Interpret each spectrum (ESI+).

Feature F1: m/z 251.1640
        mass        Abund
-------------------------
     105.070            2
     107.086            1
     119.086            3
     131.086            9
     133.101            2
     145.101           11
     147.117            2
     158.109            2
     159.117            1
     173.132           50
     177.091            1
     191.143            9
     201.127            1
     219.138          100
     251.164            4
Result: Composition C15H23O3+; not identified further. It comes off at 9.6 min.
Annotated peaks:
- 251.164 = precursor
- 219.138 = C14H19O2+ (loss of CH4O)
- 191.143 = C13H19O+ (loss of C2H4O2)
- 173.132 = C13H17+ (loss of C2H6O3)
- 131.086 = C10H11+

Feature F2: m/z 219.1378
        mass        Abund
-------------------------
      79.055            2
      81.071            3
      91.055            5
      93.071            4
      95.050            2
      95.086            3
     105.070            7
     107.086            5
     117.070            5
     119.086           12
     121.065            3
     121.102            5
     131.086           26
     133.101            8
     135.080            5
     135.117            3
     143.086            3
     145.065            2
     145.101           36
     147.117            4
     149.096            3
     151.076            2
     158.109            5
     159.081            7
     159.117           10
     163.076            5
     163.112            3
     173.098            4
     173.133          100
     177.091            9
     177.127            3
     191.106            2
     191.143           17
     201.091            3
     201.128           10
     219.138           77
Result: Composition C14H19O2+; not identified further. It comes off at 9.6 min.
Annotated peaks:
- 219.138 = precursor
- 201.128 = C14H17O+ (loss of H2O)
- 191.143 = C13H19O+ (loss of CO)
- 177.091 = C11H13O2+ (loss of C3H6)
- 173.133 = C13H17+ (loss of CH2O2)
- 163.076 = C10H11O2+ (loss of C4H8)
- 159.117 = C12H15+ (loss of C2H4O2)
- 159.081 = C11H11O+ (loss of C3H8O)
- 135.080 = C9H11O+ (loss of C5H8O)
- 131.086 = C10H11+ (loss of C4H8O2)
- 121.102 = C9H13+ (loss of C5H6O2)
- 119.086 = C9H11+
- 117.070 = C9H9+
- 107.086 = C8H11+
- 105.070 = C8H9+
- 91.055 = C7H7+

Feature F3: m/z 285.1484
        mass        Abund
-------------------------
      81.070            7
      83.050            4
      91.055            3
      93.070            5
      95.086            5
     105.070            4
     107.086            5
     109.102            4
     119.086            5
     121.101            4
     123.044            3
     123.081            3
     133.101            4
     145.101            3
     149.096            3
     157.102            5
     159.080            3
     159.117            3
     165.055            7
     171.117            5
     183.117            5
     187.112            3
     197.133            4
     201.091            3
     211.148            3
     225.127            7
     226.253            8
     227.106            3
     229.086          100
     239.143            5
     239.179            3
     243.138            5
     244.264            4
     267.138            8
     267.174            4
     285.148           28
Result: Composition C18H21O3+; not identified further. It comes off at 9.6 min.
Annotated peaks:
- 285.148 = precursor
- 267.138 = C18H19O2+ (loss of H2O)
- 243.138 = C16H19O2+ (loss of C2H2O)
- 239.143 = C17H19O+ (loss of CH2O2)
- 229.086 = C14H13O3+ (loss of C4H8)
- 225.127 = C16H17O+ (loss of C2H4O2)
- 197.133 = C15H17+ (loss of C3H4O3)
- 183.117 = C14H15+
- 171.117 = C13H15+
- 165.055 = C9H9O3+
- 157.102 = C12H13+
- 119.086 = C9H11+
- 109.102 = C8H13+
- 107.086 = C8H11+
- 95.086 = C7H11+
- 93.070 = C7H9+
- 81.070 = C6H9+

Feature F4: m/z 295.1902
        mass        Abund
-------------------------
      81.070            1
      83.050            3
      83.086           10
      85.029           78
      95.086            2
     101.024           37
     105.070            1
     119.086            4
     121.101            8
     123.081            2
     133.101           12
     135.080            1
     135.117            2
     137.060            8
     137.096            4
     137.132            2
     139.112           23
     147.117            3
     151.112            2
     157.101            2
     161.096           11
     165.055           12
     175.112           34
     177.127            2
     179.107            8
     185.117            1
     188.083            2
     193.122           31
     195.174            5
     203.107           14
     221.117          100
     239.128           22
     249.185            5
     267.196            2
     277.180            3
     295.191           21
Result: C17H27O4+; most likely C17H26O4 as [M+H]+. No structure assigned. It comes off at 9.6 min.
Annotated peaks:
- 295.191 = precursor
- 249.185 = C16H25O2+ (loss of CH2O2)
- 239.128 = C13H19O4+ (loss of C4H8)
- 221.117 = C13H17O3+ (loss of C4H10O)
- 195.174 = C13H23O+
- 193.122 = C12H17O2+
- 179.107 = C11H15O2+
- 175.112 = C12H15O+
- 165.055 = C9H9O3+
- 161.096 = C11H13O+
- 139.112 = C9H15O+
- 137.060 = C8H9O2+
- 121.101 = C9H13+
- 119.086 = C9H11+
- 101.024 = C4H5O3+
- 85.029 = C4H5O2+
- 83.086 = C6H11+

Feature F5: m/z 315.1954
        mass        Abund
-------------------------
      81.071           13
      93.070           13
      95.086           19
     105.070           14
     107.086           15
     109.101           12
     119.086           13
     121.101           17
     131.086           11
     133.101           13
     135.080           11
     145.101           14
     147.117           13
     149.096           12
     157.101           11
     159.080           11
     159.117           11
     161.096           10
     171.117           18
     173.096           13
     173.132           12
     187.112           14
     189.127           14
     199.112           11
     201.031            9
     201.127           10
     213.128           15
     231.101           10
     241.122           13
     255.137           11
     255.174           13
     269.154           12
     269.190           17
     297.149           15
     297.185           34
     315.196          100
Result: Composition C20H27O3+; not identified further. It comes off at 9.6 min.
Annotated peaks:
- 315.196 = precursor
- 297.185 = C20H25O2+ (loss of H2O)
- 269.190 = C19H25O+ (loss of CH2O2)
- 269.154 = C18H21O2+ (loss of C2H6O)
- 255.174 = C18H23O+ (loss of C2H4O2)
- 213.128 = C15H17O+
- 201.127 = C14H17O+
- 199.112 = C14H15O+
- 189.127 = C13H17O+
- 187.112 = C13H15O+
- 173.132 = C13H17+
- 173.096 = C12H13O+
- 171.117 = C13H15+
- 161.096 = C11H13O+
- 159.117 = C12H15+
- 159.080 = C11H11O+
- 157.101 = C12H13+
- 149.096 = C10H13O+
- 147.117 = C11H15+
- 135.080 = C9H11O+
- 131.086 = C10H11+
- 121.101 = C9H13+
- 119.086 = C9H11+
- 109.101 = C8H13+
- 107.086 = C8H11+
- 105.070 = C8H9+
- 95.086 = C7H11+
- 93.070 = C7H9+
- 81.071 = C6H9+

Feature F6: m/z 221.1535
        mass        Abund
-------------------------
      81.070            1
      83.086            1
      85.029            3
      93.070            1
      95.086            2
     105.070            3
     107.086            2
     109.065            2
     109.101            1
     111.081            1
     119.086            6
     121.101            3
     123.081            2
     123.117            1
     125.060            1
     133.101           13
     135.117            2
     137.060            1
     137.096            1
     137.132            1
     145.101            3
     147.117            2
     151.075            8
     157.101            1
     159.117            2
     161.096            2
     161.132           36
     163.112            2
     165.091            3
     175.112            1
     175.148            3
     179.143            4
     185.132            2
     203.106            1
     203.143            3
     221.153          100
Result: Composition C14H21O2+; not identified further. It comes off at 9.6 min.
Annotated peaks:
- 221.153 = precursor
- 203.143 = C14H19O+ (loss of H2O)
- 185.132 = C14H17+ (loss of 2 H2O)
- 179.143 = C12H19O+ (loss of C2H2O)
- 175.148 = C13H19+ (loss of CH2O2)
- 165.091 = C10H13O2+ (loss of C4H8)
- 163.112 = C11H15O+ (loss of C3H6O)
- 161.132 = C12H17+ (loss of C2H4O2)
- 161.096 = C11H13O+ (loss of C3H8O)
- 159.117 = C12H15+ (loss of C2H6O2)
- 151.075 = C9H11O2+ (loss of C5H10)
- 147.117 = C11H15+ (loss of C3H6O2)
- 135.117 = C10H15+ (loss of C4H6O2)
- 123.081 = C8H11O+ (loss of C6H10O)
- 121.101 = C9H13+
- 119.086 = C9H11+
- 109.065 = C7H9O+
- 107.086 = C8H11+
- 105.070 = C8H9+
- 95.086 = C7H11+
- 85.029 = C4H5O2+
- 81.070 = C6H9+

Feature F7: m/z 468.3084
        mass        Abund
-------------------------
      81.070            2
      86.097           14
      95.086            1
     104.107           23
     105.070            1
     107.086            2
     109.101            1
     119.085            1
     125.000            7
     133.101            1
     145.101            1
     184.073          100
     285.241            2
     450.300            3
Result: Lipid: LPC 14:0 (C22H46NO7P, [M+H]+). It comes off at 9.6 min.
Annotated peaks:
- 184.073 = C5H15NO4P+
- 125.000 = C2H6O4P+
- 104.107 = C5H14NO+
- 86.097 = C5H12N+

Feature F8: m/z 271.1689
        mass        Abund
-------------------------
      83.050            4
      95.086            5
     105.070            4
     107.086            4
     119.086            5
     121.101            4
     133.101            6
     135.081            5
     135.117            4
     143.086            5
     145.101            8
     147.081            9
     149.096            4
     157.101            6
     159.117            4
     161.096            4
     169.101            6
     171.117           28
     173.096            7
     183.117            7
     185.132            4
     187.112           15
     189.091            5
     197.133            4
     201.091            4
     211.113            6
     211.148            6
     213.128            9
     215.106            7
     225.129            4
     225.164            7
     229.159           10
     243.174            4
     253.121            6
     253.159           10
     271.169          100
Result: Composition C18H23O2+; not identified further. It comes off at 9.6 min.
Annotated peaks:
- 271.169 = precursor
- 253.159 = C18H21O+ (loss of H2O)
- 243.174 = C17H23O+ (loss of CO)
- 229.159 = C16H21O+ (loss of C2H2O)
- 225.164 = C17H21+ (loss of CH2O2)
- 225.129 = C16H17O+ (loss of C2H6O)
- 215.106 = C14H15O2+ (loss of C4H8)
- 213.128 = C15H17O+ (loss of C3H6O)
- 211.148 = C16H19+ (loss of C2H4O2)
- 211.113 = C15H15O+ (loss of C3H8O)
- 201.091 = C13H13O2+ (loss of C5H10)
- 197.133 = C15H17+ (loss of C3H6O2)
- 189.091 = C12H13O2+ (loss of C6H10)
- 187.112 = C13H15O+ (loss of C5H8O)
- 185.132 = C14H17+ (loss of C4H6O2)
- 183.117 = C14H15+ (loss of C4H8O2)
- 173.096 = C12H13O+ (loss of C6H10O)
- 171.117 = C13H15+
- 169.101 = C13H13+
- 161.096 = C11H13O+
- 159.117 = C12H15+
- 157.101 = C12H13+
- 149.096 = C10H13O+
- 147.081 = C10H11O+
- 143.086 = C11H11+
- 135.117 = C10H15+
- 135.081 = C9H11O+
- 121.101 = C9H13+
- 119.086 = C9H11+
- 107.086 = C8H11+
- 105.070 = C8H9+
- 95.086 = C7H11+
- 83.050 = C5H7O+

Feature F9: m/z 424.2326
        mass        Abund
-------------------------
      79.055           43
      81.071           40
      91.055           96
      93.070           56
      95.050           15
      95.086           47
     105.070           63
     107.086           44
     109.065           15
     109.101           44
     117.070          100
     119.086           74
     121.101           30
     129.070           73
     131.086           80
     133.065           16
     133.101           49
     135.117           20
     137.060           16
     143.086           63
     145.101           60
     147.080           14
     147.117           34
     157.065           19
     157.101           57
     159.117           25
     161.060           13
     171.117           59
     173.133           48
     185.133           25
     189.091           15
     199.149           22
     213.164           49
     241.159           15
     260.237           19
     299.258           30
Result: C22H34NO7+; most likely C22H30O7 as [M+NH4]+. No structure assigned. It comes off at 9.7 min.
Annotated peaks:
- 241.159 = C17H21O+
- 213.164 = C16H21+
- 199.149 = C15H19+
- 189.091 = C12H13O2+
- 185.133 = C14H17+
- 173.133 = C13H17+
- 171.117 = C13H15+
- 161.060 = C10H9O2+
- 159.117 = C12H15+
- 157.101 = C12H13+
- 157.065 = C11H9O+
- 147.117 = C11H15+
- 147.080 = C10H11O+
- 143.086 = C11H11+
- 137.060 = C8H9O2+
- 135.117 = C10H15+
- 133.065 = C9H9O+
- 131.086 = C10H11+
- 129.070 = C10H9+
- 121.101 = C9H13+
- 119.086 = C9H11+
- 117.070 = C9H9+
- 109.101 = C8H13+
- 109.065 = C7H9O+
- 107.086 = C8H11+
- 105.070 = C8H9+
- 95.086 = C7H11+
- 95.050 = C6H7O+
- 93.070 = C7H9+
- 91.055 = C7H7+
- 81.071 = C6H9+
- 79.055 = C6H7+

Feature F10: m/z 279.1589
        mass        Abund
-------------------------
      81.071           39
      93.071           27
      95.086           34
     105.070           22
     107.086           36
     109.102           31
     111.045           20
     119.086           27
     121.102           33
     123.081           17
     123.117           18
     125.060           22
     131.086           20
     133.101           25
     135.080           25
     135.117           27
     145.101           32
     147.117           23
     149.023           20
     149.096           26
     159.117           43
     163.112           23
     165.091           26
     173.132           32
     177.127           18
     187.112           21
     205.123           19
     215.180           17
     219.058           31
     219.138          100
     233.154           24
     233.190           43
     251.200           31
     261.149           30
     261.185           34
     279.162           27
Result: Composition C16H23O4+; not identified further. It comes off at 9.7 min.
Annotated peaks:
- 279.162 = precursor
- 261.149 = C16H21O3+ (loss of H2O)
- 233.154 = C15H21O2+ (loss of CH2O2)
- 219.138 = C14H19O2+ (loss of C2H4O2)
- 205.123 = C13H17O2+ (loss of C3H6O2)
- 187.112 = C13H15O+ (loss of C3H8O3)
- 177.127 = C12H17O+
- 173.132 = C13H17+
- 165.091 = C10H13O2+
- 163.112 = C11H15O+
- 159.117 = C12H15+
- 149.096 = C10H13O+
- 149.023 = C8H5O3+
- 147.117 = C11H15+
- 135.117 = C10H15+
- 135.080 = C9H11O+
- 131.086 = C10H11+
- 125.060 = C7H9O2+
- 123.117 = C9H15+
- 123.081 = C8H11O+
- 121.102 = C9H13+
- 119.086 = C9H11+
- 111.045 = C6H7O2+
- 109.102 = C8H13+
- 107.086 = C8H11+
- 105.070 = C8H9+
- 95.086 = C7H11+
- 93.071 = C7H9+
- 81.071 = C6H9+

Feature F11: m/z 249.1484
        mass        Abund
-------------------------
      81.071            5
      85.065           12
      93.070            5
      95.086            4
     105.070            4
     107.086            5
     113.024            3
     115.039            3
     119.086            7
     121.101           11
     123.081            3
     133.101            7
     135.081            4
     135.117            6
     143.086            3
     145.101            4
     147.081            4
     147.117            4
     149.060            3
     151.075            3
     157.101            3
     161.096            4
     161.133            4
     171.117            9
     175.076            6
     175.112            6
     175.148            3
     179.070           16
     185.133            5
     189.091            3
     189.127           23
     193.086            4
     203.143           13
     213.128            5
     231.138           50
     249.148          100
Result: Composition C15H21O3+; not identified further. It comes off at 9.7 min.
Annotated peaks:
- 249.148 = precursor
- 231.138 = C15H19O2+ (loss of H2O)
- 213.128 = C15H17O+ (loss of 2 H2O)
- 203.143 = C14H19O+ (loss of CH2O2)
- 193.086 = C11H13O3+ (loss of C4H8)
- 189.127 = C13H17O+ (loss of C2H4O2)
- 189.091 = C12H13O2+ (loss of C3H8O)
- 185.133 = C14H17+ (loss of CH2O2 + H2O)
- 179.070 = C10H11O3+ (loss of C5H10)
- 175.148 = C13H19+ (loss of C2H2O3)
- 175.112 = C12H15O+ (loss of C3H6O2)
- 175.076 = C11H11O2+ (loss of C4H10O)
- 171.117 = C13H15+ (loss of C2H6O3)
- 161.133 = C12H17+ (loss of C3H4O3)
- 161.096 = C11H13O+ (loss of C4H8O2)
- 157.101 = C12H13+ (loss of C3H8O3)
- 151.075 = C9H11O2+ (loss of C6H10O)
- 149.060 = C9H9O2+
- 147.117 = C11H15+
- 147.081 = C10H11O+
- 143.086 = C11H11+
- 135.117 = C10H15+
- 135.081 = C9H11O+
- 123.081 = C8H11O+
- 121.101 = C9H13+
- 119.086 = C9H11+
- 115.039 = C5H7O3+
- 113.024 = C5H5O3+
- 107.086 = C8H11+
- 105.070 = C8H9+
- 95.086 = C7H11+
- 93.070 = C7H9+
- 85.065 = C5H9O+
- 81.071 = C6H9+

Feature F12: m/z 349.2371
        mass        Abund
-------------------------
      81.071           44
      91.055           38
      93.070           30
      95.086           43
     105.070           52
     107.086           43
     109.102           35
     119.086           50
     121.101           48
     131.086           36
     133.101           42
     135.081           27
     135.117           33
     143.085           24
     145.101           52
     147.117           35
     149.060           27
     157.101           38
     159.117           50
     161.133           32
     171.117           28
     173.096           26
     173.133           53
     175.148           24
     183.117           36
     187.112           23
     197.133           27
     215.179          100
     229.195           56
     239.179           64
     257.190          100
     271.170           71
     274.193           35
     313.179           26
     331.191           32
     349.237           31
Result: Composition C21H33O4+; not identified further. It comes off at 9.7 min.
Annotated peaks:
- 349.237 = precursor
- 274.193 = C18H26O2+•
- 271.170 = C18H23O2+ (loss of C3H10O2)
- 257.190 = C18H25O+ (loss of C3H8O3)
- 239.179 = C18H23+
- 229.195 = C17H25+
- 215.179 = C16H23+
- 187.112 = C13H15O+
- 183.117 = C14H15+
- 175.148 = C13H19+
- 173.133 = C13H17+
- 173.096 = C12H13O+
- 171.117 = C13H15+
- 161.133 = C12H17+
- 159.117 = C12H15+
- 157.101 = C12H13+
- 149.060 = C9H9O2+
- 147.117 = C11H15+
- 143.085 = C11H11+
- 135.117 = C10H15+
- 135.081 = C9H11O+
- 131.086 = C10H11+
- 121.101 = C9H13+
- 119.086 = C9H11+
- 109.102 = C8H13+
- 107.086 = C8H11+
- 105.070 = C8H9+
- 95.086 = C7H11+
- 93.070 = C7H9+
- 91.055 = C7H7+
- 81.071 = C6H9+

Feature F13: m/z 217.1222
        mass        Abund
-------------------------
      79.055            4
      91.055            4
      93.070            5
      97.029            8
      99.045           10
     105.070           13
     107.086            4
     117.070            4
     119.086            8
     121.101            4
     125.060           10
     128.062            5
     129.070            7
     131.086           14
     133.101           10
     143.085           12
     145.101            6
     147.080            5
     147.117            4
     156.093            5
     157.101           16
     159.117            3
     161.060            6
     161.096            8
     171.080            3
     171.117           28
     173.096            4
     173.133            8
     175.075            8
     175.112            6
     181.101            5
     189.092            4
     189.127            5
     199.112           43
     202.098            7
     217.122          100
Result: Composition C14H17O2+; not identified further. It comes off at 9.8 min.
Annotated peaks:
- 217.122 = precursor
- 199.112 = C14H15O+ (loss of H2O)
- 189.127 = C13H17O+ (loss of CO)
- 189.092 = C12H13O2+ (loss of C2H4)
- 181.101 = C14H13+ (loss of 2 H2O)
- 175.112 = C12H15O+ (loss of C2H2O)
- 175.075 = C11H11O2+ (loss of C3H6)
- 173.133 = C13H17+ (loss of CO2)
- 173.096 = C12H13O+ (loss of C2H4O)
- 171.117 = C13H15+ (loss of CH2O2)
- 171.080 = C12H11O+ (loss of C2H6O)
- 161.096 = C11H13O+ (loss of C3H4O)
- 161.060 = C10H9O2+ (loss of C4H8)
- 159.117 = C12H15+ (loss of C2H2O2)
- 157.101 = C12H13+ (loss of C2H4O2)
- 156.093 = C12H12+•
- 147.117 = C11H15+ (loss of C3H2O2)
- 147.080 = C10H11O+ (loss of C4H6O)
- 143.085 = C11H11+ (loss of C3H6O2)
- 131.086 = C10H11+ (loss of C4H6O2)
- 129.070 = C10H9+ (loss of C4H8O2)
- 128.062 = C10H8+•
- 125.060 = C7H9O2+ (loss of C7H8)
- 121.101 = C9H13+ (loss of C5H4O2)
- 119.086 = C9H11+ (loss of C5H6O2)
- 117.070 = C9H9+
- 107.086 = C8H11+
- 105.070 = C8H9+
- 99.045 = C5H7O2+
- 97.029 = C5H5O2+
- 93.070 = C7H9+
- 91.055 = C7H7+
- 79.055 = C6H7+

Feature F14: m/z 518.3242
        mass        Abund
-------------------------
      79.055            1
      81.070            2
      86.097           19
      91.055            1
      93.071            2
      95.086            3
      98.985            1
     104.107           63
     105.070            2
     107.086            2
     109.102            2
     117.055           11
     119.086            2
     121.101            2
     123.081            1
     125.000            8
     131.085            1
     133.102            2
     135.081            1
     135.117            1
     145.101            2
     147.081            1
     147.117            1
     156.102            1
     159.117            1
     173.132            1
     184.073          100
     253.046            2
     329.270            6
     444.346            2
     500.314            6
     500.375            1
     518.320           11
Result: [M+H]+ of LPC 18:3, C26H48NO7P (rule-based lipid annotation). It comes off at 9.8 min.
Annotated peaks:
- 518.320 = precursor
- 500.314 = C26H47NO6P+ (loss of H2O)
- 329.270 = C19H37O4+
- 184.073 = C5H15NO4P+
- 125.000 = C2H6O4P+
- 117.055 = C5H9O3+
- 104.107 = C5H14NO+
- 86.097 = C5H12N+

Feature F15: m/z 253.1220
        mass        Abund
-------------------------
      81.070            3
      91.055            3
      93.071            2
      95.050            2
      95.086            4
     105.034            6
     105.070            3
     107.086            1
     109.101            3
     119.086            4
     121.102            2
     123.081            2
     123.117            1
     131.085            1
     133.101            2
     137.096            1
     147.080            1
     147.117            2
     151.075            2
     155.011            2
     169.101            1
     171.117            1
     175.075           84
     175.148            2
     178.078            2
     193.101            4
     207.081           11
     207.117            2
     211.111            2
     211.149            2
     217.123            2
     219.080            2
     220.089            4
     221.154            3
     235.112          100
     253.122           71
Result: C17H17O2+; most likely C17H16O2 as [M+H]+. No structure assigned. It comes off at 9.8 min.
Annotated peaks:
- 253.122 = precursor
- 235.112 = C17H15O+ (loss of H2O)
- 207.081 = C15H11O+ (loss of C2H6O)
- 193.101 = C15H13+ (loss of C2H4O2)
- 175.075 = C11H11O2+ (loss of C6H6)
- 119.086 = C9H11+
- 105.034 = C7H5O+

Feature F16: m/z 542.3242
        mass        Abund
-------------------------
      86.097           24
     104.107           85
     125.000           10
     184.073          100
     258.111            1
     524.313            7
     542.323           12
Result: LPC 20:5, C28H48NO7P, [M+H]+; lysophosphatidylcholine by its class-specific fragments. The chain is known only by its carbons and double bonds. It comes off at 9.8 min.
Annotated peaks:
- 542.323 = precursor
- 184.073 = C5H15NO4P+
- 125.000 = C2H6O4P+
- 104.107 = C5H14NO+
- 86.097 = C5H12N+

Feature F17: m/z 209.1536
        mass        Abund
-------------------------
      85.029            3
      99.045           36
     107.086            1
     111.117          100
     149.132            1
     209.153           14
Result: Composition C13H21O2+; not identified further. It comes off at 9.8 min.
Annotated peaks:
- 209.153 = precursor
- 111.117 = C8H15+ (loss of C5H6O2)
- 99.045 = C5H7O2+

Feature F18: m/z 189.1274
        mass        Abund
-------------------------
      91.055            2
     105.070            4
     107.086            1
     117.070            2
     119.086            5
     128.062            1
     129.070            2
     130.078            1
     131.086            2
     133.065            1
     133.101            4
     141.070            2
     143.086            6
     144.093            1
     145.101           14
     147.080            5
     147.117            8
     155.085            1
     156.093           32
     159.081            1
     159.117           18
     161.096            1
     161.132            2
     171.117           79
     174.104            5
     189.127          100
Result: Composition C13H17O+; not identified further. It comes off at 9.8 min.
Annotated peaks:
- 189.127 = precursor
- 171.117 = C13H15+ (loss of H2O)
- 159.117 = C12H15+ (loss of CH2O)
- 156.093 = C12H12+•
- 147.117 = C11H15+ (loss of C2H2O)
- 147.080 = C10H11O+ (loss of C3H6)
- 143.086 = C11H11+ (loss of C2H6O)
- 119.086 = C9H11+ (loss of C4H6O)
- 105.070 = C8H9+ (loss of C5H8O)

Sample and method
Source given for the study: environmental samples
Acquired on: Q Exactive
Preparation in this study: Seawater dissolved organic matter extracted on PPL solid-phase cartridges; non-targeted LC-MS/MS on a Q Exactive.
This injection: setting: California Current Ecosystem, summer 2019; extract: PPL solid-phase extraction; material: seawater dissolved organic matter, PPL extract
Study: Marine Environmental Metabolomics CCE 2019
